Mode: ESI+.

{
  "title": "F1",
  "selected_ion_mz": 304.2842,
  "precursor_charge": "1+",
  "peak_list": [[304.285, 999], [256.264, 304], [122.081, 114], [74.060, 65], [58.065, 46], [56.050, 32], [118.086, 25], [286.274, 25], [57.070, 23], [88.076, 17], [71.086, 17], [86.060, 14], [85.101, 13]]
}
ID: The ion is C17H38NO3+. Likely class: Organonitrogen compounds. Elutes at 1077 s.
Fragment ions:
  304.285 C17H38NO3+ precursor
  286.274 C17H36NO2+ (loss of H2O)
  256.264 C16H34NO+ (loss of CH4O2)
  122.081 C4H12NO3+
  118.086 C5H12NO2+
  88.076 C4H10NO+
  86.060 C4H8NO+
  85.101 C6H13+
  74.060 C3H8NO+
  71.086 C5H11+
  58.065 C3H8N+
  57.070 C4H9+
  56.050 C3H6N+

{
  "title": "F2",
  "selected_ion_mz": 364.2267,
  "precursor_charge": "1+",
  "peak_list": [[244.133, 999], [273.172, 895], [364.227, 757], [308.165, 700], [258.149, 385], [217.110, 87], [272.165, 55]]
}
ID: Ion C24H30NO2+, likely [M+H]+ of C24H29NO2; structure open. Elutes at 1091 s.
Fragment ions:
  364.227 C24H30NO2+ precursor
  308.165 C20H22NO2+ (loss of C4H8)
  273.172 C17H23NO2+•
  272.165 C17H22NO2+ (loss of C7H8)
  258.149 C16H20NO2+
  244.133 C15H18NO2+

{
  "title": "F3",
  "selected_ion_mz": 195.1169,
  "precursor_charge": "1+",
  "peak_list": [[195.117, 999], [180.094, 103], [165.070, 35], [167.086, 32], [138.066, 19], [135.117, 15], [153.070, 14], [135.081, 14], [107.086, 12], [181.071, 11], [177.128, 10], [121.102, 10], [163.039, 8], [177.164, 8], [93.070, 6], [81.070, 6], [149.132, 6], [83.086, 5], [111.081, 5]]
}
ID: The ion is C15H15+. Elutes at 1118 s.
Fragment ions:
  195.117 C15H15+ precursor
  180.094 C14H12+•
  167.086 C13H11+ (loss of C2H4)
  165.070 C13H9+ (loss of C2H6)
  153.070 C12H9+ (loss of C3H6)
  107.086 C8H11+ (loss of C7H4)
  93.070 C7H9+
  81.070 C6H9+

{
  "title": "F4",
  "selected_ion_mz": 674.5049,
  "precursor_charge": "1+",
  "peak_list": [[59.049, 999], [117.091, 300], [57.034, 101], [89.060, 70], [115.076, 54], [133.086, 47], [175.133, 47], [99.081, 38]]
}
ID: PPG (11), CC(O)COC(C)COC(C)COC(C)COC(C)COC(C)COC(C)COC(C)COC(C)COC(C)COC(C)CO; C33H68O12, [M+NH4]+. No standard was run. Likely class: Organooxygen compounds. Elutes at 1131 s.
Chance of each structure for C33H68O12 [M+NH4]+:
  PPG (11), CC(O)COC(C)COC(C)COC(C)COC(C)COC(C)COC(C)COC(C)COC(C)COC(C)COC(C)CO: 93%
  not listed: 7%
Fragment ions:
  175.133 C9H19O3+
  133.086 C6H13O3+
  117.091 C6H13O2+
  115.076 C6H11O2+
  89.060 C4H9O2+ from *COC(C)CO
  59.049 C3H7O+
  57.034 C3H5O+

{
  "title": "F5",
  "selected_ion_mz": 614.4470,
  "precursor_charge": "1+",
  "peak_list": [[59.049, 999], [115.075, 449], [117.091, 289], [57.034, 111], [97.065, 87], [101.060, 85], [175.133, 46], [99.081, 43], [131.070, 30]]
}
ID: Ion C30H64NO11+, likely [M+NH4]+ of C30H60O11; structure open. Likely class: Organooxygen compounds. Elutes at 1094 s.
Chance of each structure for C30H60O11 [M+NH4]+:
  CC(O)COC(C)COC(C)COC(C)COC(C)COC(C)COC(C)COC(C)COC(C)COCC1CO1 (in silico): 16%
  CC(CO)OCC(C)OCC(C)OCC(C)OCC(C)OCC(C)OCC(C)OCC(C)OCC(C)OCC1CO1 (in silico): 6%
  not listed: 78%
Fragment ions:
  175.133 C9H19O3+
  117.091 C6H13O2+
  115.075 C6H11O2+
  101.060 C5H9O2+
  99.081 C6H11O+
  97.065 C6H9O+
  59.049 C3H7O+
  57.034 C3H5O+

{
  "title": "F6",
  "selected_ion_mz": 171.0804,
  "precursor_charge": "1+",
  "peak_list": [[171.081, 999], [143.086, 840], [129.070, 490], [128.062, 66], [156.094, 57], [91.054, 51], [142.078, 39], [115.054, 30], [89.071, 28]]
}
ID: The ion is C12H11O+. Elutes at 1122 s.
Fragment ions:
  171.081 C12H11O+ precursor
  143.086 C11H11+ (loss of CO)
  129.070 C10H9+ (loss of C2H2O)
  91.054 C7H7+ (loss of C5H4O)

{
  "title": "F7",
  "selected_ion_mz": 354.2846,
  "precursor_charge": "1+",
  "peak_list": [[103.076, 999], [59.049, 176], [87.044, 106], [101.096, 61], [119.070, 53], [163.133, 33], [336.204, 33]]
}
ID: Ion C17H40NO6+, likely [M+NH4]+ of C17H36O6; structure open. Likely class: Organooxygen compounds. Elutes at 1107 s.
Chance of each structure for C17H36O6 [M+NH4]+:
  CCCCOCCOCCOCOCCOCCOCCCC: 42%
  not listed: 58%
Fragment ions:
  119.070 C5H11O3+
  103.076 C5H11O2+
  101.096 C6H13O+
  87.044 C4H7O2+
  59.049 C3H7O+

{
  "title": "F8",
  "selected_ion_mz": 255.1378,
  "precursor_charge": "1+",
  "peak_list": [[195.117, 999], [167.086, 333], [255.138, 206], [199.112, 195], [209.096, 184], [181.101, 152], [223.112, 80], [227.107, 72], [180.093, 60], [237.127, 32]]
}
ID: The ion is C17H19O2+. Elutes at 1125 s.
Fragment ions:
  255.138 C17H19O2+ precursor
  227.107 C15H15O2+ (loss of C2H4)
  223.112 C16H15O+ (loss of CH4O)
  209.096 C15H13O+ (loss of C2H6O)
  199.112 C14H15O+ (loss of C3H4O)
  195.117 C15H15+ (loss of C2H4O2)
  181.101 C14H13+ (loss of C3H6O2)
  167.086 C13H11+ (loss of C4H8O2)

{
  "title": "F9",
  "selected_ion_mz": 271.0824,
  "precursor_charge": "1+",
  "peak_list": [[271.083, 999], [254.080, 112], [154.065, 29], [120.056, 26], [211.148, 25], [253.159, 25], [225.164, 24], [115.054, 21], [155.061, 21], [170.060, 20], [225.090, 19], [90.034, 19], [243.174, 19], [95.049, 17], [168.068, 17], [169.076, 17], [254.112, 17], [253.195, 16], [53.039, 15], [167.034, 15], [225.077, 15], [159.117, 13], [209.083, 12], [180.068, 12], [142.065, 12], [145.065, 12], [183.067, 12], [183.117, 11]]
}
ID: Formula C13H10N4O3 ([M+H]+), rings plus double bonds: 11. No structure assigned. Elutes at 1127 s.
Fragment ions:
  271.083 C13H11N4O3+ precursor
  254.080 C13H10N4O2+•
  225.077 C12H9N4O+ (loss of CH2O2)
  209.083 C12H9N4+ (loss of CH2O3)
  183.067 C10H7N4+ (loss of C3H4O3)
  180.068 C12H8N2+•
  170.060 C11H8NO+
  169.076 C11H9N2+
  168.068 C11H8N2+•
  155.061 C10H7N2+
  154.065 C11H8N+
  145.065 C10H9O+
  142.065 C10H8N+
  120.056 C6H6N3+
  115.054 C9H7+
  95.049 C6H7O+
  90.034 C6H4N+
  53.039 C4H5+

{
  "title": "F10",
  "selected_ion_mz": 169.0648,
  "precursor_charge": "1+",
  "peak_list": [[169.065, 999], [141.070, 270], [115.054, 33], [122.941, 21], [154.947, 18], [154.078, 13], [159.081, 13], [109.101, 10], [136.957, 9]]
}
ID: The ion is C12H9O+. Elutes at 1153 s.
Fragment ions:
  169.065 C12H9O+ precursor
  141.070 C11H9+ (loss of CO)
  115.054 C9H7+ (loss of C3H2O)

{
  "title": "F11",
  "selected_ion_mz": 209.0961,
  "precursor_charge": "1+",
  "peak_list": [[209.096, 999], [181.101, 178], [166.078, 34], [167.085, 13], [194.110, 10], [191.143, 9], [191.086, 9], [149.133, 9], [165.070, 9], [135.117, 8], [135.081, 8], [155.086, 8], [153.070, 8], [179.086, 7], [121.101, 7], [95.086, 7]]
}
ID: The ion is C15H13O+. Elutes at 1153 s.
Fragment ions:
  209.096 C15H13O+ precursor
  191.086 C15H11+ (loss of H2O)
  181.101 C14H13+ (loss of CO)
  179.086 C14H11+ (loss of CH2O)
  167.085 C13H11+ (loss of C2H2O)
  166.078 C13H10+•
  165.070 C13H9+ (loss of C2H4O)
  155.086 C12H11+ (loss of C3H2O)
  153.070 C12H9+ (loss of C3H4O)

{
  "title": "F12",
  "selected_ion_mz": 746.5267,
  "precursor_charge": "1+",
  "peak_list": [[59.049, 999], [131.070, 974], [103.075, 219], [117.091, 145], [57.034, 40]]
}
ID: Ion C36H76NO14+, likely [M+NH4]+ of C36H72O14; structure open. Likely class: Organooxygen compounds. Elutes at 1141 s.
Chance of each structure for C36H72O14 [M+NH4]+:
  CC(O)COC(C)COC(C)COC(C)COC(C)COC(C)COC(C)COC(C)COC(C)COC(C)COC(C)COCCC(=O)O: 16%
  not listed: 84%
Fragment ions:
  131.070 C6H11O3+
  117.091 C6H13O2+
  103.075 C5H11O2+
  59.049 C3H7O+

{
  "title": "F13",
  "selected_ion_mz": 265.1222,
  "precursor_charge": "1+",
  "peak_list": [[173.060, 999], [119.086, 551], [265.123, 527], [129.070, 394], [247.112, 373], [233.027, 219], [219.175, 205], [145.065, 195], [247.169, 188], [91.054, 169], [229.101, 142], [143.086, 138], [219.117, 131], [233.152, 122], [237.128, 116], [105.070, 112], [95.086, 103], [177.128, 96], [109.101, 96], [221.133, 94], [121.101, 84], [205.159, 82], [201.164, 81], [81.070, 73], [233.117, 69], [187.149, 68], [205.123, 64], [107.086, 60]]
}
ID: The ion is C18H17O2+. Elutes at 1085 s.
Fragment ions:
  265.123 C18H17O2+ precursor
  247.112 C18H15O+ (loss of H2O)
  237.128 C17H17O+ (loss of CO)
  229.101 C18H13+ (loss of 2 H2O)
  221.133 C17H17+ (loss of CO2)
  219.117 C17H15+ (loss of CH2O2)
  173.060 C11H9O2+ (loss of C7H8)
  145.065 C10H9O+
  143.086 C11H11+
  129.070 C10H9+
  119.086 C9H11+
  107.086 C8H11+
  105.070 C8H9+
  95.086 C7H11+
  91.054 C7H7+
  81.070 C6H9+

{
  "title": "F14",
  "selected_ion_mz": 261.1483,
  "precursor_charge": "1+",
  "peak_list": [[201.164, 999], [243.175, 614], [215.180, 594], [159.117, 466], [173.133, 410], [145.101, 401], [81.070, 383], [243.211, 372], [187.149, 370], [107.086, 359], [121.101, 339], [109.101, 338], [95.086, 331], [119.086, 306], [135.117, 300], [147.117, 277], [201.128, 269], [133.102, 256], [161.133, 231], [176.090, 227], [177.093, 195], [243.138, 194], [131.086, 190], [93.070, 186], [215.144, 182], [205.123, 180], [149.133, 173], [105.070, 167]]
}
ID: The ion is C16H21O3+. Elutes at 1134 s.
Fragment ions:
  243.138 C16H19O2+ (loss of H2O)
  215.144 C15H19O+ (loss of CH2O2)
  205.123 C13H17O2+ (loss of C3H4O)
  201.128 C14H17O+ (loss of C2H4O2)
  187.149 C14H19+ (loss of C2H2O3)
  173.133 C13H17+ (loss of C3H4O3)
  161.133 C12H17+
  159.117 C12H15+
  149.133 C11H17+
  147.117 C11H15+
  145.101 C11H13+
  135.117 C10H15+
  133.102 C10H13+
  131.086 C10H11+
  121.101 C9H13+
  119.086 C9H11+
  109.101 C8H13+
  107.086 C8H11+
  105.070 C8H9+
  95.086 C7H11+
  93.070 C7H9+
  81.070 C6H9+

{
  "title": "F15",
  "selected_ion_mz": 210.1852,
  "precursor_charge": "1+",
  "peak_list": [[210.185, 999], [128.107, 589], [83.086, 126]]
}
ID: The ion is C13H24NO+. Elutes at 1118 s.
Chance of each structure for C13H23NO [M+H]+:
  N,N-dicyclohexylformamide, O=CN(C1CCCCC1)C1CCCCC1: 22%
  N-cyclohexylcyclohexanecarboxamide, O=C(NC1CCCCC1)C1CCCCC1: 5%
  not listed: 73%
Fragment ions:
  210.185 C13H24NO+ precursor
  128.107 C7H14NO+ (loss of C6H10)
  83.086 C6H11+

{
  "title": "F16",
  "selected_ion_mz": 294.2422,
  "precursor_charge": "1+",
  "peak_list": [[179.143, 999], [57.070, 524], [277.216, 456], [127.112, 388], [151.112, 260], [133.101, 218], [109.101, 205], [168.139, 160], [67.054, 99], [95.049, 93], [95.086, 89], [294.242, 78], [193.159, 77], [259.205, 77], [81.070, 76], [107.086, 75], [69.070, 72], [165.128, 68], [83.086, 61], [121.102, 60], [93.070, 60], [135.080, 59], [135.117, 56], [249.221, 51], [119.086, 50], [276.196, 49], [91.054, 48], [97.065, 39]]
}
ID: The ion is C18H32NO2+. Elutes at 1083 s.
Fragment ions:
  294.242 C18H32NO2+ precursor
  277.216 C18H29O2+ (loss of NH3)
  259.205 C18H27O+ (loss of H2O + NH3)
  249.221 C17H29O+ (loss of CH3NO)
  193.159 C13H21O+
  179.143 C12H19O+
  168.139 C10H18NO+
  165.128 C11H17O+
  151.112 C10H15O+
  135.117 C10H15+
  135.080 C9H11O+
  133.101 C10H13+
  127.112 C8H15O+
  121.102 C9H13+
  119.086 C9H11+
  109.101 C8H13+
  107.086 C8H11+
  95.086 C7H11+
  95.049 C6H7O+
  93.070 C7H9+
  91.054 C7H7+
  83.086 C6H11+
  81.070 C6H9+
  69.070 C5H9+
  67.054 C5H7+
  57.070 C4H9+

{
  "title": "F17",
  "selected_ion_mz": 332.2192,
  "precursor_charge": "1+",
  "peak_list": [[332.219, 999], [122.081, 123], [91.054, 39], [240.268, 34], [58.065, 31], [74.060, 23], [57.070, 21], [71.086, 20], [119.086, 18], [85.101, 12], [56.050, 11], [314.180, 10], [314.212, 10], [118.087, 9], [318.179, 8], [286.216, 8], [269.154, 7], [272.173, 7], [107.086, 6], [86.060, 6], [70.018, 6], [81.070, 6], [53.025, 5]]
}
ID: The ion is C18H31NNaO3+. Another ion of the same compound would help confirm this. Elutes at 1113 s.
Fragment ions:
  332.219 C18H31NNaO3+ precursor
  122.081 C4H12NO3+
  119.086 C9H11+
  118.087 C5H12NO2+
  107.086 C8H11+
  91.054 C7H7+
  86.060 C4H8NO+
  85.101 C6H13+
  81.070 C6H9+
  74.060 C3H8NO+
  71.086 C5H11+
  58.065 C3H8N+
  57.070 C4H9+
  56.050 C3H6N+

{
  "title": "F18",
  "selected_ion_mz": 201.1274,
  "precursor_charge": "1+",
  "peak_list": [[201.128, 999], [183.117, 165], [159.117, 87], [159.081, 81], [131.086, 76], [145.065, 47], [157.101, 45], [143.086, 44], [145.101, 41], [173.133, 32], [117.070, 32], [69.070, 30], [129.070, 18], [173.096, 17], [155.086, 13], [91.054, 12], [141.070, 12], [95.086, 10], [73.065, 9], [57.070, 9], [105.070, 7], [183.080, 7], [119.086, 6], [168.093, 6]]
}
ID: The ion is C14H17O+. Elutes at 1135 s.
Fragment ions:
  201.128 C14H17O+ precursor
  183.117 C14H15+ (loss of H2O)
  173.133 C13H17+ (loss of CO)
  173.096 C12H13O+ (loss of C2H4)
  159.117 C12H15+ (loss of C2H2O)
  159.081 C11H11O+ (loss of C3H6)
  157.101 C12H13+ (loss of C2H4O)
  155.086 C12H11+ (loss of C2H6O)
  145.101 C11H13+ (loss of C3H4O)
  145.065 C10H9O+ (loss of C4H8)
  143.086 C11H11+ (loss of C3H6O)
  141.070 C11H9+ (loss of C3H8O)
  131.086 C10H11+ (loss of C4H6O)
  129.070 C10H9+ (loss of C4H8O)
  117.070 C9H9+ (loss of C5H8O)
  105.070 C8H9+ (loss of C6H8O)
  95.086 C7H11+
  91.054 C7H7+
  73.065 C4H9O+
  69.070 C5H9+
  57.070 C4H9+

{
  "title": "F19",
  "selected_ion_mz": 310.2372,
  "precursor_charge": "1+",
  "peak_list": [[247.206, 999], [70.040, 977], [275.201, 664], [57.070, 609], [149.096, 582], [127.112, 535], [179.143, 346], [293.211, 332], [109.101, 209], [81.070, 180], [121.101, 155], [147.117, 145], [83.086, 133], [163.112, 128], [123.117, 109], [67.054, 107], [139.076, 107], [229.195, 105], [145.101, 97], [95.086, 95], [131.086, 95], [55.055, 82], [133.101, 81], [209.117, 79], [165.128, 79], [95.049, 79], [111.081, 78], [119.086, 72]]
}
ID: The ion is C18H32NO3+. Elutes at 1112 s.
Fragment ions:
  293.211 C18H29O3+ (loss of NH3)
  275.201 C18H27O2+ (loss of H2O + NH3)
  247.206 C17H27O+ (loss of CH5NO2)
  229.195 C17H25+ (loss of CH7NO3)
  209.117 C12H17O3+
  179.143 C12H19O+
  165.128 C11H17O+
  163.112 C11H15O+
  149.096 C10H13O+
  147.117 C11H15+
  145.101 C11H13+
  139.076 C8H11O2+
  133.101 C10H13+
  131.086 C10H11+
  127.112 C8H15O+
  123.117 C9H15+
  121.101 C9H13+
  119.086 C9H11+
  111.081 C7H11O+
  109.101 C8H13+
  95.086 C7H11+
  95.049 C6H7O+
  83.086 C6H11+
  81.070 C6H9+
  67.054 C5H7+
  57.070 C4H9+
  55.055 C4H7+

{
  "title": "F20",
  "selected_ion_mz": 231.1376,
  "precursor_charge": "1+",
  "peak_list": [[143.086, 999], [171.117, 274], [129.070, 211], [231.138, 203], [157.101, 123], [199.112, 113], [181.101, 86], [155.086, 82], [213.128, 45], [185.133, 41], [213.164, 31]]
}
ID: The ion is C15H19O2+. Elutes at 1124 s.
Fragment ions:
  231.138 C15H19O2+ precursor
  213.128 C15H17O+ (loss of H2O)
  199.112 C14H15O+ (loss of CH4O)
  185.133 C14H17+ (loss of CH2O2)
  181.101 C14H13+ (loss of CH6O2)
  171.117 C13H15+ (loss of C2H4O2)
  157.101 C12H13+ (loss of C3H6O2)
  155.086 C12H11+ (loss of C3H8O2)
  143.086 C11H11+ (loss of C4H8O2)
  129.070 C10H9+

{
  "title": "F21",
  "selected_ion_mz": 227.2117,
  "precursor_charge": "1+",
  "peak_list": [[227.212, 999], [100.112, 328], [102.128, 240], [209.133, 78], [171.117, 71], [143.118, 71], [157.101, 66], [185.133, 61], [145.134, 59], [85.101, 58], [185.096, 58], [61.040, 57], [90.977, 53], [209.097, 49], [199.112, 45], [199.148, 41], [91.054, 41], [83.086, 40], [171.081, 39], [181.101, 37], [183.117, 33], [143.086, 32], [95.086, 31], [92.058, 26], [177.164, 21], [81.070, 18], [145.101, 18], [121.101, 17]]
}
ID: Ion C13H27N2O+, likely [M+H]+ of C13H26N2O; structure open. Elutes at 1068 s.
Chance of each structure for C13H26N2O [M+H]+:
  1-cyclohexyl-3-(3-methylpentan-2-yl)urea, CCC(C)C(C)NC(=O)NC1CCCCC1: 8%
  1-cyclohexyl-3-(3,3-dimethylbutan-2-yl)urea, CC(NC(=O)NC1CCCCC1)C(C)(C)C: 6%
  not listed: 86%
Fragment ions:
  227.212 C13H27N2O+ precursor
  145.134 C7H17N2O+ (loss of C6H10)
  143.118 C7H15N2O+ (loss of C6H12)
  121.101 C9H13+
  102.128 C6H16N+
  100.112 C6H14N+
  95.086 C7H11+
  91.054 C7H7+
  85.101 C6H13+
  83.086 C6H11+
  81.070 C6H9+

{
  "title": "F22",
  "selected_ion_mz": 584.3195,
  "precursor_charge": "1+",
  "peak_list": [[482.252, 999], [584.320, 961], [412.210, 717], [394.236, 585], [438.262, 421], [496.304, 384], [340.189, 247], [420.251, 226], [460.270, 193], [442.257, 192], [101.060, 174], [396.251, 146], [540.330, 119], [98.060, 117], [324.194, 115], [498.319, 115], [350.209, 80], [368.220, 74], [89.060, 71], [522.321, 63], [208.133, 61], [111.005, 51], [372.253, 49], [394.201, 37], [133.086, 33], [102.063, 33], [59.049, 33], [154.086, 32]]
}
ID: Ion C31H47NNaO8+, likely [M+Na]+ of C31H47NO8; structure open. Elutes at 1114 s.
Fragment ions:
  584.320 C31H47NNaO8+ precursor
  540.330 C30H47NNaO6+ (loss of CO2)
  522.321 C30H45NNaO5+ (loss of CH2O3)
  498.319 C28H45NNaO5+ (loss of C3H2O3)
  496.304 C28H43NNaO5+ (loss of C3H4O3)
  482.252 C26H37NNaO6+
  460.270 C26H38NO6+
  442.257 C24H37NNaO5+
  438.262 C25H37NNaO4+
  420.251 C25H35NNaO3+
  412.210 C22H31NNaO5+
  396.251 C23H35NNaO3+
  394.236 C23H33NNaO3+
  372.253 C23H34NO3+
  368.220 C21H31NNaO3+
  350.209 C21H29NNaO2+
  340.189 C19H27NNaO3+
  324.194 C19H27NNaO2+
  208.133 C12H18NO2+
  111.005 C3H4NaO3+
  101.060 C5H9O2+
  98.060 C5H8NO+

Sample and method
MS platform: Q Exactive HF
Preparation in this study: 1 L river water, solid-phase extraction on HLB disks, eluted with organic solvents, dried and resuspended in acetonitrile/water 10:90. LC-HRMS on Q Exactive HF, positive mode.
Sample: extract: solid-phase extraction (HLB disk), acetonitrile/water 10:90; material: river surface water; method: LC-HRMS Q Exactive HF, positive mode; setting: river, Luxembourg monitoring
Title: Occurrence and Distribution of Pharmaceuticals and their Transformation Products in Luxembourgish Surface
